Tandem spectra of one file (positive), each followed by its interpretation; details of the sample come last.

{"Spectrum": "F1", "PrecursorMz": 139.1115, "PrecursorCharge": "1+", "CollisionEnergy": 55, "x": [69.034,83.050,139.111,69.071,93.070,97.065,81.070,55.055,121.101,121.028,95.086,79.055,55.019,67.055,91.055,105.070,96.045,95.049,57.071,96.089,59.050,99.081,68.050,65.039,116.966,53.039,98.024,82.074,94.073,121.040,70.037], "height": [999,590,454,404,262,238,205,192,171,138,125,121,102,94,75,63,59,51,50,48,46,46,27,27,27,26,25,25,24,23,20], "ion": ["C4H5O+","C5H7O+","C9H15O+ (precursor)","C5H9+","C7H9+","C6H9O+","C6H9+","C4H7+","C9H13+","","C7H11+","C6H7+","C3H3O+","C5H7+","C7H7+","C8H9+","","C6H7O+","C4H9+","","C3H7O+","C6H11O+","","","","","","","","",""]}
Interpretation: Likely formula C9H14O ([M+H]+, ion C9H15O+). Estimated probability 0.94. RT = 6.4 min.
Candidates for C9H14O [M+H]+, with the chance of each: 5% 3,6-dimethylhept-5-en-1-yn-3-ol, C#CC(C)(O)CC=C(C)C | 5% Isophorone, CC1=CC(=O)CC(C)(C)C1 | 90% other

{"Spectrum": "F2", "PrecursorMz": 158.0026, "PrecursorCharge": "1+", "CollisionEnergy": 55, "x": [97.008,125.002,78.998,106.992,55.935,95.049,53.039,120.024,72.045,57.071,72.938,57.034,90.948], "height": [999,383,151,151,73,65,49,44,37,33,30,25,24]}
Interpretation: No confident match or formula. RT = 6.5 min

{"Spectrum": "F3", "PrecursorMz": 130.1590, "PrecursorCharge": "1+", "CollisionEnergy": 55, "x": [88.113,130.159,89.116], "height": [999,719,44], "ion": ["C5H14N+","C8H20N+ (precursor)",""]}
Interpretation: Composition C8H20N+; not identified further. Estimated probability 1.00. RT = 6.5 min

{"Spectrum": "F4", "PrecursorMz": 130.1589, "PrecursorCharge": "1+", "CollisionEnergy": 55, "x": [88.112,130.159,89.116], "height": [999,706,43], "ion": ["C5H14N+","C8H20N+ (precursor)",""]}
Interpretation: Composition C8H20N+; not identified further. Class: Organonitrogen compounds. May be an in-source fragment. Estimated probability 1.00. RT = 6.7 min

{"Spectrum": "F5", "PrecursorMz": 171.1488, "PrecursorCharge": "1+", "CollisionEnergy": 55, "x": [72.045,89.071,55.055,83.086,69.071,171.149,86.097,114.091,57.071,73.048], "height": [999,398,317,272,98,73,71,61,36,28], "ion": ["C3H6NO+","C3H9N2O+","C4H7+","C6H11+","C5H9+","C9H19N2O+ (precursor)","C5H12N+","C6H12NO+","",""]}
Interpretation: Likely formula C9H18N2O ([M+H]+, ion C9H19N2O+). Estimated probability 0.93. RT = 6.7 min.
Candidates for C9H18N2O [M+H]+, with the chance of each: 19% 3-Cyclohexyl-1,1-dimethylurea, CN(C)C(=O)NC1CCCCC1 | 81% other

{"Spectrum": "F6", "PrecursorMz": 130.1589, "PrecursorCharge": "1+", "CollisionEnergy": 55, "x": [88.112,130.159,89.116], "height": [999,711,42], "ion": ["C5H14N+","C8H20N+ (precursor)",""]}
Interpretation: Composition C8H20N+; not identified further. Estimated probability 1.00. RT = 6.8 min

{"Spectrum": "F7", "PrecursorMz": 244.2630, "PrecursorCharge": "1+", "CollisionEnergy": 55, "x": [57.071,62.061,71.086,85.102,244.263,70.066,58.074], "height": [999,455,435,149,59,42,26], "ion": ["C4H9+","C2H8NO+","C5H11+","C6H13+","C15H34NO+ (precursor)","C4H8N+",""]}
Interpretation: Likely formula C15H33NO ([M+H]+, ion C15H34NO+). Estimated probability 0.98. RT = 6.9 min.
Candidates for C15H33NO [M+H]+, with the chance of each: 16% 2-(tridecan-2-ylamino)ethanol, CCCCCCCCCCCC(C)NCCO | 84% other

{"Spectrum": "F8", "PrecursorMz": 171.1489, "PrecursorCharge": "1+", "CollisionEnergy": 55, "x": [72.045,89.071,55.055,83.086,114.091,69.071,171.149,81.070,57.071,67.055,130.123], "height": [999,426,359,308,136,102,98,75,63,21,20], "ion": ["C3H6NO+","C3H9N2O+","C4H7+","C6H11+","C6H12NO+","C5H9+","C9H19N2O+ (precursor)","C6H9+","C4H9+","",""]}
Interpretation: Likely formula C9H18N2O ([M+H]+, ion C9H19N2O+). Estimated probability 0.90. RT = 7.0 min.
Candidates for C9H18N2O [M+H]+, with the chance of each: 24% 3-Cyclohexyl-1,1-dimethylurea, CN(C)C(=O)NC1CCCCC1 | 76% other

{"Spectrum": "F9", "PrecursorMz": 130.1590, "PrecursorCharge": "1+", "CollisionEnergy": 55, "x": [88.112,130.159,89.116], "height": [999,661,46], "ion": ["C5H14N+","C8H20N+ (precursor)",""]}
Interpretation: Composition C8H20N+; not identified further. Estimated probability 1.00. RT = 7.0 min

{"Spectrum": "F10", "PrecursorMz": 148.0601, "PrecursorCharge": "1+", "CollisionEnergy": 55, "x": [88.040,121.028,65.039,121.039,111.044,119.085,93.034,79.055,91.054,130.029,105.034,89.043,70.029,98.036], "height": [999,463,383,106,94,91,88,60,58,55,49,42,36,32], "ion": ["C3H6NO2+","","","","","","","","","","","","",""]}
Interpretation: Likely formula C5H9NO4 ([M+H]+, ion C5H10NO4+). Estimated probability 0.99. RT = 7.0 min.
Candidates for C5H9NO4 [M+H]+, with the chance of each: 13% 3-Aminopentanedioic acid, NC(CC(=O)O)CC(=O)O | 5% 3-amino-4-methoxy-4-oxobutanoic acid, COC(=O)C(N)CC(=O)O | 82% other

{"Spectrum": "F11", "PrecursorMz": 130.1589, "PrecursorCharge": "1+", "CollisionEnergy": 55, "x": [88.112,130.159,84.045,89.116,86.097], "height": [999,765,60,45,26], "ion": ["C5H14N+","C8H20N+ (precursor)","","",""]}
Interpretation: Composition C8H20N+; not identified further. Class: Organonitrogen compounds. Estimated probability 1.00. RT = 7.1 min

{"Spectrum": "F12", "PrecursorMz": 411.1906, "PrecursorCharge": "1+", "CollisionEnergy": 55, "x": [84.081,179.085,178.077,126.091,180.089,127.095,85.085,162.034], "height": [999,800,443,221,55,25,22,21], "ion": ["C5H10N+","C14H11+","C14H10+•","C7H12NO+","","","",""]}
Interpretation: Likely formula C23H26N2O5 ([M+H]+, ion C23H27N2O5+). Estimated probability 0.98. RT = 7.2 min.
Candidates for C23H26N2O5 [M+H]+, with the chance of each: 26% CC(=O)NCCCCC(NC(=O)OCC1c2ccccc2-c2ccccc21)C(=O)O | 9% CC(=O)NC(CCCCNC(=O)OCC1c2ccccc2-c2ccccc21)C(=O)O (in silico) | 65% other

{"Spectrum": "F13", "PrecursorMz": 244.2629, "PrecursorCharge": "1+", "CollisionEnergy": 55, "x": [57.071,62.061,244.263,71.086,226.252,85.102,58.066,70.066], "height": [999,388,381,327,139,117,87,83], "ion": ["C4H9+","C2H8NO+","C15H34NO+ (precursor)","C5H11+","C15H32N+","C6H13+","C3H8N+","C4H8N+"]}
Interpretation: Likely formula C15H33NO ([M+H]+, ion C15H34NO+). Estimated probability 0.97. RT = 7.3 min.
Candidates for C15H33NO [M+H]+, with the chance of each: 15% 2-(tridecan-2-ylamino)ethanol, CCCCCCCCCCCC(C)NCCO | 85% other

{"Spectrum": "F14", "PrecursorMz": 130.1589, "PrecursorCharge": "1+", "CollisionEnergy": 55, "x": [88.112,130.159,86.097,89.116], "height": [999,726,48,25], "ion": ["C5H14N+","C8H20N+ (precursor)","C5H12N+",""]}
Interpretation: Composition C8H20N+; not identified further. Estimated probability 1.00. RT = 7.3 min

{"Spectrum": "F15", "PrecursorMz": 228.1953, "PrecursorCharge": "1+", "CollisionEnergy": 55, "x": [95.086,67.055,81.070,55.055,109.101,83.086,69.070,93.070,57.071,91.054,79.055,133.101,97.101,107.086,119.086,96.089,105.070,71.050,68.058,97.065,57.034,123.117,82.074], "height": [999,739,651,586,345,243,233,110,102,102,95,65,61,51,51,51,45,43,39,24,21,21,20], "ion": ["C7H11+","C5H7+","C6H9+","C4H7+","C8H13+","C6H11+","C5H9+","C7H9+","C4H9+","C7H7+","C6H7+","C10H13+","C7H13+","C8H11+","C9H11+","","C8H9+","C4H7O+","","","","",""]}
Interpretation: Composition C13H26NO2+; not identified further. Estimated probability 1.00. RT = 7.3 min

{"Spectrum": "F16", "PrecursorMz": 171.1489, "PrecursorCharge": "1+", "CollisionEnergy": 55, "x": [72.045,89.071,55.055,83.086,171.149,69.070,81.070,57.071,55.019], "height": [999,435,343,301,81,78,57,46,31], "ion": ["C3H6NO+","C3H9N2O+","C4H7+","C6H11+","C9H19N2O+ (precursor)","C5H9+","C6H9+","C4H9+",""]}
Interpretation: Likely formula C9H18N2O ([M+H]+, ion C9H19N2O+). Estimated probability 0.91. RT = 7.4 min.
Candidates for C9H18N2O [M+H]+, with the chance of each: 25% 3-Cyclohexyl-1,1-dimethylurea, CN(C)C(=O)NC1CCCCC1 | 75% other

{"Spectrum": "F17", "PrecursorMz": 130.1589, "PrecursorCharge": "1+", "CollisionEnergy": 55, "x": [88.112,130.159,86.097,89.116], "height": [999,667,40,25], "ion": ["C5H14N+","C8H20N+ (precursor)","",""]}
Interpretation: Composition C8H20N+; not identified further. Estimated probability 1.00. RT = 7.5 min

{"Spectrum": "F18", "PrecursorMz": 171.1489, "PrecursorCharge": "1+", "CollisionEnergy": 55, "x": [72.045,89.071,55.055,83.086,69.071,171.149,57.071,81.071,67.055], "height": [999,379,343,276,90,81,47,40,27], "ion": ["C3H6NO+","C3H9N2O+","C4H7+","C6H11+","C5H9+","C9H19N2O+ (precursor)","C4H9+","C6H9+",""]}
Interpretation: Likely formula C9H18N2O ([M+H]+, ion C9H19N2O+). Estimated probability 0.91. RT = 7.5 min.
Candidates for C9H18N2O [M+H]+, with the chance of each: 25% 3-Cyclohexyl-1,1-dimethylurea, CN(C)C(=O)NC1CCCCC1 | 75% other

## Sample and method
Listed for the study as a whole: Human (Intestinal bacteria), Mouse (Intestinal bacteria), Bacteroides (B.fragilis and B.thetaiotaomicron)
Instrument: Thermo Q-Exactive HF
Time: 24 h
Treatment: 13C-labelled inulin tracer
Method: Fmoc-derivatization-LC-HRMS
Material: microbial cells
This injection: sample source: mouse feces
Title: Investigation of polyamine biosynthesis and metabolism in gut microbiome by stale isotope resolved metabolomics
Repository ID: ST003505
